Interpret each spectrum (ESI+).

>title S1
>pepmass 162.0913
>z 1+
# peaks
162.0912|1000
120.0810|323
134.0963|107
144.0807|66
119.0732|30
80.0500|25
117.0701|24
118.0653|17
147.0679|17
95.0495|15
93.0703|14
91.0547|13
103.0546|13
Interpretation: The ion is C10H12NO+. (p = 1.00). tR 8.9 min.
Peaks: 80.0500 = C5H6N+; 91.0547 = C7H7+; 93.0703 = C7H9+; 95.0495 = C6H7O+; 117.0701 = C9H9+; 118.0653 = C8H8N+; 120.0810 = C8H10N+; 134.0963 = C9H12N+; 144.0807 = C10H10N+; 162.0912 = C10H12NO+ (precursor)

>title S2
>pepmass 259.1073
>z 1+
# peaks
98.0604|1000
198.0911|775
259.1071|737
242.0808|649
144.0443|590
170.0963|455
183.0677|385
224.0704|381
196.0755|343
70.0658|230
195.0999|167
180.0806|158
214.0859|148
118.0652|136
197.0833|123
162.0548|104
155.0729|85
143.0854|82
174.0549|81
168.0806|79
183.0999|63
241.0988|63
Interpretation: Ion C14H15N2O3+, likely [M+H]+ of C14H14N2O3; structure open. (p = 0.80). tR 8.9 min.
Peaks: 70.0658 = C4H8N+; 98.0604 = C5H8NO+; 118.0652 = C8H8N+; 143.0854 = C11H11+; 144.0443 = C9H6NO+; 162.0548 = C9H8NO2+; 168.0806 = C12H10N+; 170.0963 = C12H12N+; 174.0549 = C10H8NO2+; 180.0806 = C13H10N+; 183.0677 = C12H9NO+•; 196.0755 = C13H10NO+; 197.0833 = C13H11NO+•; 198.0911 = C13H12NO+; 214.0859 = C13H12NO2+; 224.0704 = C14H10NO2+; 242.0808 = C14H12NO3+; 259.1071 = C14H15N2O3+ (precursor)

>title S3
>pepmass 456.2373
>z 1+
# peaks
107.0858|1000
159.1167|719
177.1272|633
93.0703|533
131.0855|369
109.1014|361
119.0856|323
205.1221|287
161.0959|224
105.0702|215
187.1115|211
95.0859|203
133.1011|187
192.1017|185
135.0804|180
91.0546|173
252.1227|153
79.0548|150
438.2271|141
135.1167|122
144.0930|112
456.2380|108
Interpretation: The ion is C26H34NO6+. (p = 0.97). tR 8.9 min.
Peaks: 79.0548 = C6H7+; 91.0546 = C7H7+; 93.0703 = C7H9+; 95.0859 = C7H11+; 105.0702 = C8H9+; 107.0858 = C8H11+; 109.1014 = C8H13+; 119.0856 = C9H11+; 131.0855 = C10H11+; 133.1011 = C10H13+; 135.0804 = C9H11O+; 135.1167 = C10H15+; 144.0930 = C11H12+•; 159.1167 = C12H15+; 161.0959 = C11H13O+; 177.1272 = C12H17O+; 187.1115 = C13H15O+; 192.1017 = C11H14NO2+; 205.1221 = C13H17O2+; 252.1227 = C13H18NO4+; 438.2271 = C26H32NO5+; 456.2380 = C26H34NO6+ (precursor)

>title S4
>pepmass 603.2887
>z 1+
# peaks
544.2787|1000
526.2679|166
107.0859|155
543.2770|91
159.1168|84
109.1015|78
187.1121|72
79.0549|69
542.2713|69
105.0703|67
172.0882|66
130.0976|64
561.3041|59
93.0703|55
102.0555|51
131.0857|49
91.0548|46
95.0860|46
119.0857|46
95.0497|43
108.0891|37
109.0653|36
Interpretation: Precursor ion composition C23H44FN4O13+; no structure assigned. tR 9.0 min.
Peaks: 95.0860 = C7H11+; 102.0555 = C4H8NO2+; 109.1015 = C8H13+; 119.0857 = C9H11+; 130.0976 = C5H12N3O+; 131.0857 = C10H11+; 159.1168 = C12H15+; 187.1121 = C13H15O+; 542.2713 = C22H41FN3O11+; 543.2770 = C22H43N2O13+

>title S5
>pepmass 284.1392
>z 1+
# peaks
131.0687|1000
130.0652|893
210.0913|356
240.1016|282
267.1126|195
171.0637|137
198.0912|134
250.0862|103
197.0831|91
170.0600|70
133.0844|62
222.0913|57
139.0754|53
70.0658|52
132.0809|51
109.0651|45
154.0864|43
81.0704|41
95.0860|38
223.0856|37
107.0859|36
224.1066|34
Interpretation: Ion C16H18N3O2+, likely [M+H]+ of C16H17N3O2; structure open. (p = 0.84). tR 9.0 min.
Peaks: 70.0658 = C4H8N+; 81.0704 = C6H9+; 109.0651 = C7H9O+; 130.0652 = C9H8N+; 132.0809 = C9H10N+; 139.0754 = C8H11O2+; 154.0864 = C8H12NO2+; 170.0600 = C11H8NO+; 198.0912 = C13H12NO+; 210.0913 = C14H12NO+; 222.0913 = C15H12NO+; 240.1016 = C15H14NO2+; 267.1126 = C16H15N2O2+
Ranked candidates for C16H17N3O2 [M+H]+: 2-Amino-N-furan-2-ylmethyl-3-(1H-indol-3-yl)-propionamide, NC(Cc1c[nH]c2ccccc12)C(=O)NCc1ccco1: 0.15; cyclo(L-Trp-L-Pro), O=C1NC(Cc2c[nH]c3ccccc23)C(=O)N2CCCC12: 0.07; other: 0.78

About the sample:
Organism: Streptomyces sp. 11-1-2
Instrument: Q Exactive
Study design: Streptomyces sp. 11-1-2, a potato scab pathogen, was cultured on two nutrient-rich agar media to profile its specialized metabolites, including the phytotoxins nigericin and geldanamycin. Extracts from strain cultures were compared with medium-only controls.
Medium: yeast extract-malt extract-starch agar
Strain: 11-1-2
Material: agar culture ethyl acetate extract
Genotype: wild type
Time: 14 days
Dataset: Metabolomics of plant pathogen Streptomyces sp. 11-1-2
